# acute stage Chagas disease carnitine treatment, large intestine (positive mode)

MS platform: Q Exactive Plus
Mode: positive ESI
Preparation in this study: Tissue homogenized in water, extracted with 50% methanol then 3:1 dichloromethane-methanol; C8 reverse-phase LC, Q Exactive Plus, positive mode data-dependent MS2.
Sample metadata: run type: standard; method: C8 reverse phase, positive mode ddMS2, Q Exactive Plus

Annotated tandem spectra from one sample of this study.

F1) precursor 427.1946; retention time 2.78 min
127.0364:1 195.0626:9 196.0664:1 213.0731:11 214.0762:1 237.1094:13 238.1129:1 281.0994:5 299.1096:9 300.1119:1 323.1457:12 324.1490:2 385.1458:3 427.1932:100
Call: C19H32NaO9+; most likely C19H32O9 as [M+Na]+. No structure assigned.
Possible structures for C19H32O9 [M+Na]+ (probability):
- CC(O)CC(=O)OC(C)CC(=O)OC(C)CC(=O)OC(C)CC(=O)OC(C)C (in silico) 0.20
- other 0.80
Peak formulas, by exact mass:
- m/z 127.0364 C4H8NaO3+
- m/z 195.0626 C8H12NaO4+
- m/z 213.0731 C8H14NaO5+
- m/z 237.1094 C11H18NaO4+
- m/z 281.0994 C12H18NaO6+
- m/z 299.1096 C12H20NaO7+
- m/z 427.1932 C19H32NaO9+ precursor

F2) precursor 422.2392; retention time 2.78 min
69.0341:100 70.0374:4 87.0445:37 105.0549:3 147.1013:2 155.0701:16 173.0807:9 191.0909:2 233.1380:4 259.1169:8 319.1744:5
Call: C19H36NO9+; most likely C19H32O9 as [M+NH4]+. No structure assigned. Likely class: Carboxylic acids and derivatives. Another ion of the same compound would help confirm this.
Peak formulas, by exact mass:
- m/z 69.0341 C4H5O+
- m/z 87.0445 C4H7O2+
- m/z 155.0701 C8H11O3+
- m/z 173.0807 C8H13O4+
- m/z 233.1380 C11H21O5+

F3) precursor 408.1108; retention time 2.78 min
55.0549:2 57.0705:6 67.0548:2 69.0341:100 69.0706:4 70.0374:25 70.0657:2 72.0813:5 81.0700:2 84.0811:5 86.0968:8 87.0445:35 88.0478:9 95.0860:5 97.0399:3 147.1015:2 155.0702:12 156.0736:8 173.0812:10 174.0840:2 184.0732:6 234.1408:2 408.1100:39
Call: C18H19N5NaO3S+; most likely C18H19N5O3S as [M+Na]+. No structure assigned. Another ion of the same compound would help confirm this.
Peak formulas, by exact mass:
- m/z 57.0705 C4H9+
- m/z 69.0341 C4H5O+
- m/z 72.0813 C4H10N+
- m/z 84.0811 C5H10N+
- m/z 86.0968 C5H12N+
- m/z 87.0445 C4H7O2+
- m/z 95.0860 C7H11+
- m/z 155.0702 C8H11O3+
- m/z 184.0732 C10H11NNaO+
- m/z 408.1100 C18H19N5NaO3S+ precursor

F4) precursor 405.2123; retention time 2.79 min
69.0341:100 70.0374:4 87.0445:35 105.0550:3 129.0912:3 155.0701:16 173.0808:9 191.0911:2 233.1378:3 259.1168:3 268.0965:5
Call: C19H33O9+; most likely C19H32O9 as [M+H]+. No structure assigned. Likely class: Carboxylic acids and derivatives.
Possible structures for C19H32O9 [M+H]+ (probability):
- CC(O)CC(=O)OC(C)CC(=O)OC(C)CC(=O)OC(C)CC(=O)OC(C)C (in silico) 0.20
- other 0.80
Peak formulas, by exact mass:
- m/z 69.0341 C4H5O+
- m/z 87.0445 C4H7O2+
- m/z 155.0701 C8H11O3+
- m/z 173.0808 C8H13O4+

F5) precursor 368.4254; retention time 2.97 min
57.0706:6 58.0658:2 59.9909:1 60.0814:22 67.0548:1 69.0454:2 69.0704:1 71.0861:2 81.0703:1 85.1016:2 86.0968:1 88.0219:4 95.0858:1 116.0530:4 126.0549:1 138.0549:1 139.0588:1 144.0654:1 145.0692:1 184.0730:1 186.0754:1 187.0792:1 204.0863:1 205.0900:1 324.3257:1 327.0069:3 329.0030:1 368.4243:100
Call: C25H54N+; most likely C25H54N as [M]+. No structure assigned. Likely class: Organonitrogen compounds.
Possible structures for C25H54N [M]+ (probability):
- docosyl(trimethyl)azanium, CCCCCCCCCCCCCCCCCCCCCC[N+](C)(C)C 0.51
- other 0.49
Peak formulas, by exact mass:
- m/z 57.0706 C4H9+
- m/z 58.0658 C3H8N+
- m/z 60.0814 C3H10N+
- m/z 69.0704 C5H9+
- m/z 71.0861 C5H11+
- m/z 85.1016 C6H13+
- m/z 86.0968 C5H12N+
- m/z 368.4243 C25H54N+ precursor

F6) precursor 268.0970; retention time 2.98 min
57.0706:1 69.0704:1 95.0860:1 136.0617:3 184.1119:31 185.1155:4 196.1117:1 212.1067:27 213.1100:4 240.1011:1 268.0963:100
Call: Ion formula C16H14NO3+; adduct and structure open. Likely class: Coumarins and derivatives. May be an in-source fragment.
Peak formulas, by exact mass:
- m/z 184.1119 C13H14N+ (loss of C3O3)
- m/z 212.1067 C14H14NO+ (loss of C2O2)
- m/z 268.0963 C16H14NO3+ precursor

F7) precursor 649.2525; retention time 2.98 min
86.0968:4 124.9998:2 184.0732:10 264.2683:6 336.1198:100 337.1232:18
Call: Ion formula C36H38N2NaO8+; adduct and structure open.
Peak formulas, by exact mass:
- m/z 86.0968 C5H12N+
- m/z 184.0732 C10H11NNaO+
- m/z 336.1198 C17H20O7+•

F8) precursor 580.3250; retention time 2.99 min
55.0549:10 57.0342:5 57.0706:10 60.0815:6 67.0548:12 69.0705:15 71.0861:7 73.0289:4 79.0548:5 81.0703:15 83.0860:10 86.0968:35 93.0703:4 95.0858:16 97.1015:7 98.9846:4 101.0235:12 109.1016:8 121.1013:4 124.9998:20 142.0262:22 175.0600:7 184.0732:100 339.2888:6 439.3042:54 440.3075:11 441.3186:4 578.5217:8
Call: Ion formula C27H51NO10P+; adduct and structure open. Likely class: Glycerophospholipids.
Peak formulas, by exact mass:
- m/z 55.0549 C4H7+
- m/z 57.0342 C3H5O+
- m/z 57.0706 C4H9+
- m/z 60.0815 C3H10N+
- m/z 67.0548 C5H7+
- m/z 69.0705 C5H9+
- m/z 71.0861 C5H11+
- m/z 73.0289 C3H5O2+
- m/z 79.0548 C6H7+
- m/z 81.0703 C6H9+
- m/z 83.0860 C6H11+
- m/z 86.0968 C5H12N+
- m/z 93.0703 C7H9+
- m/z 95.0858 C7H11+
- m/z 97.1015 C7H13+
- m/z 98.9846 H4O4P+
- m/z 101.0235 C4H5O3+
- m/z 109.1016 C8H13+
- m/z 121.1013 C9H13+
- m/z 124.9998 C2H6O4P+
- m/z 142.0262 C2H9NO4P+
- m/z 175.0600 C7H11O5+
- m/z 184.0732 C5H15NO4P+
- m/z 339.2888 C21H39O3+

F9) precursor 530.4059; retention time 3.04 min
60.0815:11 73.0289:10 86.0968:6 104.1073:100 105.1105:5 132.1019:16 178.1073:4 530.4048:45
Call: Ion formula C29H56NO7+; adduct and structure open.
Possible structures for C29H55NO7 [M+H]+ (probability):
- CCCCCCCCCC=CCCCCCCCC(=O)OCC(O)COC(OCC[N+](C)(C)C)C(=O)[O-] 0.25
- other 0.75
Peak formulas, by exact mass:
- m/z 60.0815 C3H10N+
- m/z 73.0289 C3H5O2+
- m/z 86.0968 C5H12N+
- m/z 104.1073 C5H14NO+
- m/z 132.1019 C6H14NO2+
- m/z 178.1073 C7H16NO4+
- m/z 530.4048 C29H56NO7+ precursor

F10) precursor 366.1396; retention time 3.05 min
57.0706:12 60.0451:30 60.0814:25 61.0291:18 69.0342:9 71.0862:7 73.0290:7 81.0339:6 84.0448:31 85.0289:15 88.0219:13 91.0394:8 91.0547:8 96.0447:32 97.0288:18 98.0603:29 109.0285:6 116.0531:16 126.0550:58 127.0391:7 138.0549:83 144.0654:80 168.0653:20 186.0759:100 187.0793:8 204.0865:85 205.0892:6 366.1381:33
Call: Ion formula C14H24NO10+; adduct and structure open. Likely class: Organooxygen compounds.
Peak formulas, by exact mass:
- m/z 57.0706 C4H9+
- m/z 60.0451 C2H6NO+
- m/z 60.0814 C3H10N+
- m/z 61.0291 C2H5O2+
- m/z 69.0342 C4H5O+
- m/z 71.0862 C5H11+
- m/z 73.0290 C3H5O2+
- m/z 81.0339 C5H5O+
- m/z 84.0448 C4H6NO+
- m/z 85.0289 C4H5O2+
- m/z 91.0394 C3H7O3+
- m/z 91.0547 C7H7+
- m/z 96.0447 C5H6NO+
- m/z 97.0288 C5H5O2+
- m/z 98.0603 C5H8NO+
- m/z 109.0285 C6H5O2+
- m/z 126.0550 C6H8NO2+
- m/z 127.0391 C6H7O3+
- m/z 138.0549 C7H8NO2+
- m/z 144.0654 C6H10NO3+
- m/z 168.0653 C8H10NO3+
- m/z 186.0759 C8H12NO4+
- m/z 204.0865 C8H14NO5+
- m/z 366.1381 C14H24NO10+ precursor

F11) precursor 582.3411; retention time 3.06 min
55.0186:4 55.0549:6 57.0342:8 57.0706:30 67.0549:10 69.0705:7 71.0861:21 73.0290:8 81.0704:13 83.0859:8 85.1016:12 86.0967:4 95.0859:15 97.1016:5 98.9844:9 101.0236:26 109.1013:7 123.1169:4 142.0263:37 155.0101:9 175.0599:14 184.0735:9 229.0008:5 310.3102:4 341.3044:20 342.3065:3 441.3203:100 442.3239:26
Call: Ion formula C27H53NO10P+; adduct and structure open. Likely class: Glycerophospholipids.
Peak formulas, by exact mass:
- m/z 55.0549 C4H7+
- m/z 57.0342 C3H5O+
- m/z 57.0706 C4H9+
- m/z 67.0549 C5H7+
- m/z 69.0705 C5H9+
- m/z 71.0861 C5H11+
- m/z 73.0290 C3H5O2+
- m/z 81.0704 C6H9+
- m/z 83.0859 C6H11+
- m/z 85.1016 C6H13+
- m/z 86.0967 C5H12N+
- m/z 95.0859 C7H11+
- m/z 97.1016 C7H13+
- m/z 98.9844 H4O4P+
- m/z 101.0236 C4H5O3+
- m/z 109.1013 C8H13+
- m/z 142.0263 C2H9NO4P+
- m/z 155.0101 C3H8O5P+
- m/z 175.0599 C7H11O5+
- m/z 184.0735 C5H15NO4P+
- m/z 341.3044 C21H41O3+
- m/z 441.3203 C25H45O6+

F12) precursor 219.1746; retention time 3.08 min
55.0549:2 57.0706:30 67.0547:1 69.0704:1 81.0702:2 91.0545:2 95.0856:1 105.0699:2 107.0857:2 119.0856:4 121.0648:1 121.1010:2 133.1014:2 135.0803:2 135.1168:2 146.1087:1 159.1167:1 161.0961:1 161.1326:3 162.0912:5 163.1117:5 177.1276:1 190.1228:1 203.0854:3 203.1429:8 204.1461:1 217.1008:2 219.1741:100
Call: Ion formula C15H23O+; adduct and structure open. May be an in-source fragment.
Peak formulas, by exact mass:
- m/z 55.0549 C4H7+
- m/z 57.0706 C4H9+
- m/z 69.0704 C5H9+
- m/z 81.0702 C6H9+
- m/z 91.0545 C7H7+
- m/z 95.0856 C7H11+
- m/z 105.0699 C8H9+
- m/z 107.0857 C8H11+
- m/z 119.0856 C9H11+
- m/z 121.1010 C9H13+ (loss of C6H10O)
- m/z 133.1014 C10H13+ (loss of C5H10O)
- m/z 135.0803 C9H11O+ (loss of C6H12)
- m/z 135.1168 C10H15+ (loss of C5H8O)
- m/z 161.0961 C11H13O+ (loss of C4H10)
- m/z 161.1326 C12H17+ (loss of C3H6O)
- m/z 163.1117 C11H15O+ (loss of C4H8)
- m/z 177.1276 C12H17O+ (loss of C3H6)
- m/z 203.1429 C14H19O+ (loss of CH4)
- m/z 219.1741 C15H23O+ precursor

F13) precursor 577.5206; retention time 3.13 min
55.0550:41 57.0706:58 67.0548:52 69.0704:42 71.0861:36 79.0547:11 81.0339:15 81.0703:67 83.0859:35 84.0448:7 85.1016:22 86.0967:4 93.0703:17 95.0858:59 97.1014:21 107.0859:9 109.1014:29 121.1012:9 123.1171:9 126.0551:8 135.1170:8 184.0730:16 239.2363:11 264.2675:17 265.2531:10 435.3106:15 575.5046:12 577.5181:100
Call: Best ion formula, uncertain: C37H69O4+.
Peak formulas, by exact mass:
- m/z 55.0550 C4H7+
- m/z 57.0706 C4H9+
- m/z 67.0548 C5H7+
- m/z 69.0704 C5H9+
- m/z 71.0861 C5H11+
- m/z 79.0547 C6H7+
- m/z 81.0339 C5H5O+
- m/z 81.0703 C6H9+
- m/z 83.0859 C6H11+
- m/z 85.1016 C6H13+
- m/z 93.0703 C7H9+
- m/z 95.0858 C7H11+
- m/z 97.1014 C7H13+
- m/z 107.0859 C8H11+
- m/z 109.1014 C8H13+
- m/z 121.1012 C9H13+
- m/z 123.1171 C9H15+
- m/z 135.1170 C10H15+
- m/z 184.0730 C9H12O4+•
- m/z 265.2531 C18H33O+
- m/z 577.5181 C37H69O4+ precursor

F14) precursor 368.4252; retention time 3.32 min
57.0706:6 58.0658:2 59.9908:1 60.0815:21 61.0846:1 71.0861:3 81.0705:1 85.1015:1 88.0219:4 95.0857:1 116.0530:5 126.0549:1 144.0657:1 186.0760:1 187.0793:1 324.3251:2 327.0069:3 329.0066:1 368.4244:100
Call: C25H54N+; most likely C25H54N as [M]+. No structure assigned. Likely class: Organonitrogen compounds.
Possible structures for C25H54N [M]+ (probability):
- docosyl(trimethyl)azanium, CCCCCCCCCCCCCCCCCCCCCC[N+](C)(C)C 0.52
- other 0.48
Peak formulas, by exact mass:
- m/z 57.0706 C4H9+
- m/z 58.0658 C3H8N+
- m/z 60.0815 C3H10N+
- m/z 71.0861 C5H11+
- m/z 85.1015 C6H13+
- m/z 368.4244 C25H54N+ precursor

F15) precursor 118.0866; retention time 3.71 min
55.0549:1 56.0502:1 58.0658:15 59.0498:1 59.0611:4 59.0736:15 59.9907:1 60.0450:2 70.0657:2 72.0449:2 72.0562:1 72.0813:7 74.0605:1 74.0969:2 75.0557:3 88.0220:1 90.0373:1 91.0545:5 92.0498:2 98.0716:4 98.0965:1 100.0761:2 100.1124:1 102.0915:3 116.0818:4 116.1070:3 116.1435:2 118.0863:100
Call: Ion formula C5H12NO2+; adduct and structure open.
Peak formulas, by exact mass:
- m/z 55.0549 C4H7+ (loss of CH5NO2)
- m/z 56.0502 C3H6N+ (loss of C2H6O2)
- m/z 58.0658 C3H8N+ (loss of C2H4O2)
- m/z 59.0498 C3H7O+ (loss of C2H5NO)
- m/z 60.0450 C2H6NO+ (loss of C3H6O)
- m/z 70.0657 C4H8N+ (loss of CH4O2)
- m/z 72.0449 C3H6NO+ (loss of C2H6O)
- m/z 72.0813 C4H10N+ (loss of CH2O2)
- m/z 74.0605 C3H8NO+ (loss of C2H4O)
- m/z 74.0969 C4H12N+ (loss of CO2)
- m/z 100.0761 C5H10NO+ (loss of H2O)

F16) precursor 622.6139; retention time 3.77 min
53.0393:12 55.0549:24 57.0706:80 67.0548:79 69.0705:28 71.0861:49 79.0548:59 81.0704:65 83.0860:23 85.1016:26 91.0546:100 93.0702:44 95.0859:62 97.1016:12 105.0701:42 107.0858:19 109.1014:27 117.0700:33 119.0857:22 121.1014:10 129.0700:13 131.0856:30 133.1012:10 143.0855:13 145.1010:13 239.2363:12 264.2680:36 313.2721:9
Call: Ion formula C40H80NO3+; adduct and structure open.
Peak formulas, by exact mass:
- m/z 53.0393 C4H5+
- m/z 55.0549 C4H7+
- m/z 57.0706 C4H9+
- m/z 67.0548 C5H7+
- m/z 69.0705 C5H9+
- m/z 71.0861 C5H11+
- m/z 79.0548 C6H7+
- m/z 81.0704 C6H9+
- m/z 83.0860 C6H11+
- m/z 85.1016 C6H13+
- m/z 91.0546 C7H7+
- m/z 93.0702 C7H9+
- m/z 95.0859 C7H11+
- m/z 97.1016 C7H13+
- m/z 105.0701 C8H9+
- m/z 107.0858 C8H11+
- m/z 109.1014 C8H13+
- m/z 117.0700 C9H9+
- m/z 119.0857 C9H11+
- m/z 121.1014 C9H13+
- m/z 129.0700 C10H9+
- m/z 131.0856 C10H11+
- m/z 133.1012 C10H13+
- m/z 143.0855 C11H11+
- m/z 145.1010 C11H13+

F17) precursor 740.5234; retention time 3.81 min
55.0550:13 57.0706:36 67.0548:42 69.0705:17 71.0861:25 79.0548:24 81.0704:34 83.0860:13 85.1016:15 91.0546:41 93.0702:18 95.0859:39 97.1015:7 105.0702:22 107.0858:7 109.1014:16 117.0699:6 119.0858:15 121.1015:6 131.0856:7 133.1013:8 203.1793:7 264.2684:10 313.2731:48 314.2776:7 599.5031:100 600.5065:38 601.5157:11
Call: Lipid: PE 36:4 (C41H74NO8P, [M+H]+). Only the total of carbons and double bonds is known.
Peak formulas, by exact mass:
- m/z 55.0550 C4H7+
- m/z 57.0706 C4H9+
- m/z 67.0548 C5H7+
- m/z 69.0705 C5H9+
- m/z 71.0861 C5H11+
- m/z 79.0548 C6H7+
- m/z 81.0704 C6H9+
- m/z 83.0860 C6H11+
- m/z 85.1016 C6H13+
- m/z 91.0546 C7H7+
- m/z 93.0702 C7H9+
- m/z 95.0859 C7H11+
- m/z 97.1015 C7H13+
- m/z 105.0702 C8H9+
- m/z 107.0858 C8H11+
- m/z 109.1014 C8H13+
- m/z 117.0699 C9H9+
- m/z 119.0858 C9H11+
- m/z 121.1015 C9H13+
- m/z 131.0856 C10H11+
- m/z 133.1013 C10H13+
- m/z 203.1793 C15H23+
- m/z 264.2684 C18H34N+
- m/z 313.2731 C19H37O3+
- m/z 599.5031 C39H67O4+

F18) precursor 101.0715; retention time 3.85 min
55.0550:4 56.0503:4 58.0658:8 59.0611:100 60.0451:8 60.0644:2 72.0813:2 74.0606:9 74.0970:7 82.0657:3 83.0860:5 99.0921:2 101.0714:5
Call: C4H9N2O+; most likely C4H8N2O as [M+H]+. No structure assigned. Likely class: Carboxylic acids and derivatives.
Possible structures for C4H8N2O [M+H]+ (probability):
- CC(=O)N(C)C=N (in silico) 0.20
- other 0.80
Peak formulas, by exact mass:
- m/z 58.0658 C3H8N+ (loss of HNCO)
- m/z 59.0611 C2H7N2+ (loss of C2H2O)
- m/z 60.0451 C2H6NO+ (loss of C2H3N)
- m/z 74.0606 C3H8NO+ (loss of HCN)
- m/z 101.0714 C4H9N2O+ precursor

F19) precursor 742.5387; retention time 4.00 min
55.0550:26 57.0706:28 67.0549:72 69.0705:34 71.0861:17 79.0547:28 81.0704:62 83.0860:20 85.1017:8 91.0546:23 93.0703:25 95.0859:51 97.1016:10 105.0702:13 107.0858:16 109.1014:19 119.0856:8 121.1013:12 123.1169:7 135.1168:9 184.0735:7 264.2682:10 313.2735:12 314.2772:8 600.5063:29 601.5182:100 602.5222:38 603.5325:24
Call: Ion formula C41H77NO8P+; adduct and structure open. Likely class: Glycerophospholipids.
Peak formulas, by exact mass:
- m/z 55.0550 C4H7+
- m/z 57.0706 C4H9+
- m/z 67.0549 C5H7+
- m/z 69.0705 C5H9+
- m/z 71.0861 C5H11+
- m/z 79.0547 C6H7+
- m/z 81.0704 C6H9+
- m/z 83.0860 C6H11+
- m/z 85.1017 C6H13+
- m/z 91.0546 C7H7+
- m/z 93.0703 C7H9+
- m/z 95.0859 C7H11+
- m/z 97.1016 C7H13+
- m/z 105.0702 C8H9+
- m/z 107.0858 C8H11+
- m/z 109.1014 C8H13+
- m/z 119.0856 C9H11+
- m/z 121.1013 C9H13+
- m/z 123.1169 C9H15+
- m/z 135.1168 C10H15+
- m/z 184.0735 C5H15NO4P+
- m/z 264.2682 C18H34N+
- m/z 313.2735 C19H37O3+
- m/z 601.5182 C39H69O4+

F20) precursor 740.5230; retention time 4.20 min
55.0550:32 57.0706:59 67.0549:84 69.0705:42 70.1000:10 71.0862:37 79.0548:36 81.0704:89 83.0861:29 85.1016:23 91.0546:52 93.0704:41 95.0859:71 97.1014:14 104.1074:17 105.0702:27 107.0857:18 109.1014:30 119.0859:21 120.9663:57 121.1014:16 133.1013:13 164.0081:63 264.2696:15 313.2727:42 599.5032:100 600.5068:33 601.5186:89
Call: phosphatidylethanolamine; PE 36:4; C41H74NO8P; [M+H]+. Sum composition; the individual chains are not resolved.
Peak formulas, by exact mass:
- m/z 55.0550 C4H7+
- m/z 57.0706 C4H9+
- m/z 67.0549 C5H7+
- m/z 69.0705 C5H9+
- m/z 71.0862 C5H11+
- m/z 79.0548 C6H7+
- m/z 81.0704 C6H9+
- m/z 83.0861 C6H11+
- m/z 85.1016 C6H13+
- m/z 91.0546 C7H7+
- m/z 93.0704 C7H9+
- m/z 95.0859 C7H11+
- m/z 97.1014 C7H13+
- m/z 105.0702 C8H9+
- m/z 107.0857 C8H11+
- m/z 109.1014 C8H13+
- m/z 119.0859 C9H11+
- m/z 121.1014 C9H13+
- m/z 133.1013 C10H13+
- m/z 264.2696 C18H34N+
- m/z 599.5032 C39H67O4+
- m/z 601.5186 C39H69O4+

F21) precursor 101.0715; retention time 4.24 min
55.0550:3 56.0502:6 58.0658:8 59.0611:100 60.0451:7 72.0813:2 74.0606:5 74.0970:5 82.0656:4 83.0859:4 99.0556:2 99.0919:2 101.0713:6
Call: C4H9N2O+; most likely C4H8N2O as [M+H]+. No structure assigned. Likely class: Carboxylic acids and derivatives.
Possible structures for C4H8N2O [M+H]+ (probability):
- CC(=O)N(C)C=N (in silico) 0.20
- other 0.80
Peak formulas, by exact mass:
- m/z 56.0502 C3H6N+ (loss of CH3NO)
- m/z 58.0658 C3H8N+ (loss of HNCO)
- m/z 59.0611 C2H7N2+ (loss of C2H2O)
- m/z 60.0451 C2H6NO+ (loss of C2H3N)
- m/z 74.0606 C3H8NO+ (loss of HCN)
- m/z 101.0713 C4H9N2O+ precursor

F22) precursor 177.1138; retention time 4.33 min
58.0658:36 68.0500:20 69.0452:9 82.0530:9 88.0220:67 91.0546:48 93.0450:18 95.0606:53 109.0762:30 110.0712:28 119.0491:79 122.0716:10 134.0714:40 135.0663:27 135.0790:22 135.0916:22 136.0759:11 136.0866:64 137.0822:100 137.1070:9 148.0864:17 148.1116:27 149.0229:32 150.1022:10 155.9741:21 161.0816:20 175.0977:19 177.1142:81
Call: Ion formula C9H13N4+; adduct and structure open.
Peak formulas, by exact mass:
- m/z 58.0658 C3H8N+
- m/z 68.0500 C4H6N+
- m/z 69.0452 C3H5N2+
- m/z 91.0546 C7H7+ (loss of C2H6N4)
- m/z 93.0450 C5H5N2+ (loss of C4H8N2)
- m/z 95.0606 C5H7N2+ (loss of C4H6N2)
- m/z 109.0762 C6H9N2+ (loss of C3H4N2)
- m/z 110.0712 C5H8N3+ (loss of C4H5N)
- m/z 122.0716 C6H8N3+ (loss of C3H5N)
- m/z 134.0714 C7H8N3+ (loss of C2H5N)
- m/z 135.0663 C6H7N4+ (loss of C3H6)
- m/z 135.0790 C7H9N3+•
- m/z 135.0916 C8H11N2+ (loss of CH2N2)
- m/z 136.0866 C7H10N3+ (loss of C2H3N)
- m/z 137.0822 C6H9N4+ (loss of C3H4)
- m/z 137.1070 C8H13N2+ (loss of CN2)
- m/z 148.0864 C8H10N3+ (loss of CH3N)
- m/z 150.1022 C8H12N3+ (loss of HCN)
- m/z 161.0816 C8H9N4+ (loss of CH4)
- m/z 177.1142 C9H13N4+ precursor
